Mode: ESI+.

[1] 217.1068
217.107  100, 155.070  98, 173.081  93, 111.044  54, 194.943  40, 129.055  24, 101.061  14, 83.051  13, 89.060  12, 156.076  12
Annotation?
Composition C10H17O5+; not identified further. (p = 0.99). Eluted at 2.0 min.
Annotated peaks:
83.051: C5H7O+
89.060: C4H9O2+
101.061: C5H9O2+
111.044: C6H7O2+
129.055: C6H9O3+
173.081: C8H13O4+
217.107: precursor

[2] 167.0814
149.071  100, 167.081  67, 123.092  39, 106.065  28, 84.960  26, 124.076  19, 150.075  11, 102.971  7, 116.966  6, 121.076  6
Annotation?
Ion C8H11N2O2+, likely [M+H]+ of C8H10N2O2; structure open. (p = 0.98). Eluted at 2.1 min.
Annotated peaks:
106.065: C7H8N+
121.076: C7H9N2+
123.092: C7H11N2+
124.076: C7H10NO+
149.071: C8H9N2O+
167.081: precursor

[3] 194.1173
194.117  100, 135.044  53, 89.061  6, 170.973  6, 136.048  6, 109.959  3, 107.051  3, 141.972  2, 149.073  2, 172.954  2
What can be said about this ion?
Composition C11H16NO2+; not identified further. (p = 0.99). Eluted at 2.1 min.
Annotated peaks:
107.051: C7H7O+
135.044: C8H7O2+
194.117: precursor

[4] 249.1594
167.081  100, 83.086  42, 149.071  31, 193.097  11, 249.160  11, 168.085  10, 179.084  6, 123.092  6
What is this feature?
Ion C14H21N2O2+, likely [M+H]+ of C14H20N2O2; structure open. Class: Benzene and substituted derivatives. (p = 0.93). Eluted at 2.2 min.
Annotated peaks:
83.086: C6H11+
123.092: C7H11N2+
149.071: C8H9N2O+
167.081: C8H11N2O2+
193.097: C10H13N2O2+
249.160: precursor

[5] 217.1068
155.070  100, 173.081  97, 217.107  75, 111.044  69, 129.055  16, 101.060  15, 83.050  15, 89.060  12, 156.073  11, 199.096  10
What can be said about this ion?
Composition C10H17O5+; not identified further. (p = 0.99). Eluted at 2.4 min.
Annotated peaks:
83.050: C5H7O+
89.060: C4H9O2+
101.060: C5H9O2+
111.044: C6H7O2+
129.055: C6H9O3+
173.081: C8H13O4+
199.096: C10H15O4+
217.107: precursor

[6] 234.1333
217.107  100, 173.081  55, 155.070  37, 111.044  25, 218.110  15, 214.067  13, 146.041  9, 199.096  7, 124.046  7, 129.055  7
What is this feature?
Composition C10H20NO5+; not identified further. (p = 1.00). Eluted at 2.4 min.
Annotated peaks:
111.044: C6H7O2+
129.055: C6H9O3+
173.081: C8H13O4+
199.096: C10H15O4+
217.107: C10H17O5+

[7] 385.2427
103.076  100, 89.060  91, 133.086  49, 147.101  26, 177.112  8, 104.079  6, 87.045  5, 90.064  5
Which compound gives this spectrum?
Composition C17H37O9+; not identified further. Class: Organooxygen compounds. (p = 1.00). Eluted at 2.4 min.
Annotated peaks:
87.045: C4H7O2+
89.060: C4H9O2+
103.076: C5H11O2+
147.101: C7H15O3+
177.112: C8H17O4+

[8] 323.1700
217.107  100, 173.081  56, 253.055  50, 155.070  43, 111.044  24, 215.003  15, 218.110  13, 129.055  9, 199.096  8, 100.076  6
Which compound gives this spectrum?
Composition C14H27O8+; not identified further. Class: Fatty Acyls. (p = 1.00). Eluted at 2.4 min.
Annotated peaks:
111.044: C6H7O2+
129.055: C6H9O3+
173.081: C8H13O4+
217.107: C10H17O5+

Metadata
Species: Homo sapiens
Mass spectrometer: Q Exactive
Preparation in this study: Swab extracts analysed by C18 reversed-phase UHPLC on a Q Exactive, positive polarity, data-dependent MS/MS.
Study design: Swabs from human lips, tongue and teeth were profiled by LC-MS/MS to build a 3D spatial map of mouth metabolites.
Method: C18 RP-UHPLC, Q Exactive, positive mode
Material: mouth swab
Title: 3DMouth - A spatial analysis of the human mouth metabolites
